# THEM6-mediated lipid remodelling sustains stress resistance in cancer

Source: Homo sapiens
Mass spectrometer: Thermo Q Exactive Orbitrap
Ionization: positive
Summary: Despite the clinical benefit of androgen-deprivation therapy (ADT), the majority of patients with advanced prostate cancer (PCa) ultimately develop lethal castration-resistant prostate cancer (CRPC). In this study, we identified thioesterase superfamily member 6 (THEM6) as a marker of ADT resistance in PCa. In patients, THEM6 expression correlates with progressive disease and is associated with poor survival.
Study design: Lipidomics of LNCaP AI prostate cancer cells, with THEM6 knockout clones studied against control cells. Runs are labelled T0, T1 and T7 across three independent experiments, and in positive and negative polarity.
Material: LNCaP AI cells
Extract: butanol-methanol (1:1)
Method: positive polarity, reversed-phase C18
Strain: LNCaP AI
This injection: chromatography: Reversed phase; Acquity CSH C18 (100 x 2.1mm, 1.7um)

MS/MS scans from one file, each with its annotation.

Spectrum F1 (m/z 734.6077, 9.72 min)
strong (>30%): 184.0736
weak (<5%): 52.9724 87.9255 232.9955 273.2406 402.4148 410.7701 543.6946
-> [M+H]+ of PC O-33:0, C41H84NO7P (rule-based lipid annotation). Sum composition; the individual chains are not resolved.
Annotated peaks: m/z 184.0736 C5H15NO4P+

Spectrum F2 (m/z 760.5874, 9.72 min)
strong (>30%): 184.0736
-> Likely formula C42H82NO8P ([M+H]+, ion C42H83NO8P+). Likely class: Glycerophospholipids.
Annotated peaks: m/z 184.0736 C5H15NO4P+

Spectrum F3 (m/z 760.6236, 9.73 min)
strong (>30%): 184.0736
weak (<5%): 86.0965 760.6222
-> Lipid PC O-35:1 (C43H86NO7P, [M+H]+); chains and positions are not fixed.
Annotated peaks: m/z 184.0736 C5H15NO4P+; m/z 760.6222 precursor

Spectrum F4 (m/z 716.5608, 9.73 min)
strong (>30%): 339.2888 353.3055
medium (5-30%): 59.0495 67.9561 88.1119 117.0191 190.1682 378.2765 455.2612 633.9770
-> The ion is C40H79NO7P+. Likely class: Glycerophospholipids.
Annotated peaks: m/z 59.0495 C3H7O+; m/z 88.1119 C5H14N+; m/z 117.0191 C4H5O4+; m/z 339.2888 C21H39O3+; m/z 353.3055 C22H41O3+; m/z 378.2765 C19H41NO4P+

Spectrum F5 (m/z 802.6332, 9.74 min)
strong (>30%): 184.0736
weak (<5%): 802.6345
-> PC 37:1, C45H88NO8P, [M+H]+; phosphatidylcholine by its class-specific fragments. Only the total of carbons and double bonds is known.
Annotated peaks: m/z 184.0736 C5H15NO4P+; m/z 802.6345 precursor

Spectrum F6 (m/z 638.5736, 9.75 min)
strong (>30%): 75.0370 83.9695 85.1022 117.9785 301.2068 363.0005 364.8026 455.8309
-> Unassigned.

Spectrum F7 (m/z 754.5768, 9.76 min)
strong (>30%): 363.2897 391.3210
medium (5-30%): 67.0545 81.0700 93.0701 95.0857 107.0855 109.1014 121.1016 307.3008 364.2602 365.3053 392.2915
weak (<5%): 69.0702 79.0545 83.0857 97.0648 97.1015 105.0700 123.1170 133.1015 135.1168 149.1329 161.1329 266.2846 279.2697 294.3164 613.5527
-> The ion is C43H81NO7P+. Likely class: Glycerophospholipids.
Annotated peaks: m/z 67.0545 C5H7+; m/z 69.0702 C5H9+; m/z 81.0700 C6H9+; m/z 83.0857 C6H11+; m/z 93.0701 C7H9+; m/z 95.0857 C7H11+; m/z 97.1015 C7H13+; m/z 107.0855 C8H11+; m/z 109.1014 C8H13+; m/z 121.1016 C9H13+; m/z 135.1168 C10H15+; m/z 307.3008 C21H39O+; m/z 363.2897 C23H39O3+; m/z 364.2602 C18H39NO4P+; m/z 365.3053 C23H41O3+; m/z 391.3210 C25H43O3+; m/z 392.2915 C20H43NO4P+

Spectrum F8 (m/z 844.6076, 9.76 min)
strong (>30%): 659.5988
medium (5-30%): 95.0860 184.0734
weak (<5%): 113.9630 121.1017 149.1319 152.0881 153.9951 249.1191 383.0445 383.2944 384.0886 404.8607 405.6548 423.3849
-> Level 3: PS 40:2 | C46H86NO10P | [M+H]+. Only the total of carbons and double bonds is known.
Annotated peaks: m/z 95.0860 C7H11+; m/z 121.1017 C9H13+; m/z 659.5988 C43H79O4+

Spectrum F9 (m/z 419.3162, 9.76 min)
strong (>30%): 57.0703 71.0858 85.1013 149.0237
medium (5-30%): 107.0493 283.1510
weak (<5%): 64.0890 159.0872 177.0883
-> Formula only (level 4): ion C26H43O4+; adduct uncertain.
Annotated peaks: m/z 57.0703 C4H9+; m/z 71.0858 C5H11+; m/z 85.1013 C6H13+; m/z 107.0493 C7H7O+; m/z 149.0237 C8H5O3+

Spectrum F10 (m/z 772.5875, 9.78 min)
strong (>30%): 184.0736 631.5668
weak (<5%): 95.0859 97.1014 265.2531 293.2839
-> The ion is C43H83NO8P+. Likely class: Glycerophospholipids.
Annotated peaks: m/z 184.0736 C5H15NO4P+; m/z 631.5668 C41H75O4+

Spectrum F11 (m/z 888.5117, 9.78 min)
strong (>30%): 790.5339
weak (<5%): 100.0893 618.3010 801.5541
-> Unknown.

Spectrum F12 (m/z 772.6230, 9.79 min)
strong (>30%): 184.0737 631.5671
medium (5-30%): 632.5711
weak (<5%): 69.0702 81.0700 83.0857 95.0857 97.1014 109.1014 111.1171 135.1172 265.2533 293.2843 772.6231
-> ether phosphatidylcholine; PC O-36:2; C44H86NO7P; [M+H]+.
Annotated peaks: m/z 95.0857 C7H11+; m/z 184.0737 C5H15NO4P+; m/z 265.2533 C18H33O+; m/z 293.2843 C20H37O+; m/z 631.5671 C41H75O4+; m/z 772.6231 precursor

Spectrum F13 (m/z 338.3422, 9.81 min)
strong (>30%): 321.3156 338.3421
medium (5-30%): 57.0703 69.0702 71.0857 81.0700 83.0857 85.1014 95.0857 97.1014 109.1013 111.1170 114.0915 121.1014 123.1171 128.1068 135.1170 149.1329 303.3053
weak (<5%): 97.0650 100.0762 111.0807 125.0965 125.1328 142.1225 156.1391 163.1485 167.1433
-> Lipid FA 22:1 amide (C22H43NO, [M+H]+), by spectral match. The chain is known only by its carbons and double bonds. Belongs to fatty acid amide.
Annotated peaks: m/z 57.0703 C4H9+; m/z 69.0702 C5H9+; m/z 71.0857 C5H11+; m/z 81.0700 C6H9+; m/z 83.0857 C6H11+; m/z 85.1014 C6H13+; m/z 95.0857 C7H11+; m/z 97.0650 C6H9O+; m/z 97.1014 C7H13+; m/z 100.0762 C5H10NO+; m/z 109.1013 C8H13+; m/z 111.0807 C7H11O+; m/z 111.1170 C8H15+; m/z 114.0915 C6H12NO+; m/z 121.1014 C9H13+; m/z 123.1171 C9H15+; m/z 125.0965 C8H13O+; m/z 125.1328 C9H17+; m/z 128.1068 C7H14NO+; m/z 135.1170 C10H15+; m/z 142.1225 C8H16NO+; m/z 149.1329 C11H17+; m/z 156.1391 C9H18NO+; m/z 163.1485 C12H19+; m/z 167.1433 C11H19O+; m/z 303.3053 C22H39+; m/z 321.3156 C22H41O+; m/z 338.3421 precursor

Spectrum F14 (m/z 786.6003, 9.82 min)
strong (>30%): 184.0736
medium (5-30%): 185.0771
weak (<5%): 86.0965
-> The ion is C44H85NO8P+. Likely class: Glycerophospholipids.
Annotated peaks: m/z 184.0736 C5H15NO4P+

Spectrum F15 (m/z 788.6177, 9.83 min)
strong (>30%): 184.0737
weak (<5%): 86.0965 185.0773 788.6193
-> Likely formula C44H86NO8P ([M+H]+, ion C44H87NO8P+). Likely class: Glycerophospholipids.
Annotated peaks: m/z 184.0737 C5H15NO4P+; m/z 788.6193 precursor

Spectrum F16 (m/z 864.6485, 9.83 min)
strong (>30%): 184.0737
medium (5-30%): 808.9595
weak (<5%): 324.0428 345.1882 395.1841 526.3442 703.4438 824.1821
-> phosphatidylcholine; PC 42:5; C50H90NO8P; [M+H]+. Only the total of carbons and double bonds is known.
Annotated peaks: m/z 184.0737 C5H15NO4P+; m/z 395.1841 C17H32O8P+

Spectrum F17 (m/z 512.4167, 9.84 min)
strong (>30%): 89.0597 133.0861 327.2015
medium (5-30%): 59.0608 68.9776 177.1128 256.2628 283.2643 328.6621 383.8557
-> Likely formula C26H54O8 ([M+NH4]+, ion C26H58NO8+). Likely class: Organooxygen compounds.
Annotated peaks: m/z 89.0597 C4H9O2+; m/z 133.0861 C6H13O3+; m/z 177.1128 C8H17O4+; m/z 256.2628 C16H34NO+; m/z 327.2015 C14H31O8+
Ranked candidates for C26H54O8 [M+NH4]+: Dodecylheptaglycol, CCCCCCCCCCCCOCCOCCOCCOCCOCCOCCOCCO: 0.30; CCCCCCCCCCC(C)OCCOCCOCCOCCOCCOCCOCCO (in silico): 0.05; not listed: 0.65

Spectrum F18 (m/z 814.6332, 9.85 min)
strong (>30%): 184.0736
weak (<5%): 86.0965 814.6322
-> Likely formula C46H88NO8P ([M+H]+, ion C46H89NO8P+). Likely class: Glycerophospholipids.
Annotated peaks: m/z 184.0736 C5H15NO4P+; m/z 814.6322 precursor

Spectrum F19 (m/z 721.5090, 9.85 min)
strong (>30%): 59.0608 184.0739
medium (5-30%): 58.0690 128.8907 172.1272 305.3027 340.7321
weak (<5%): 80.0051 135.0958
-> Unassigned.

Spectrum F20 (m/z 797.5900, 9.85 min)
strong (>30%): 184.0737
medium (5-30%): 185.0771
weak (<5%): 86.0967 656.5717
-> No confident match or formula.
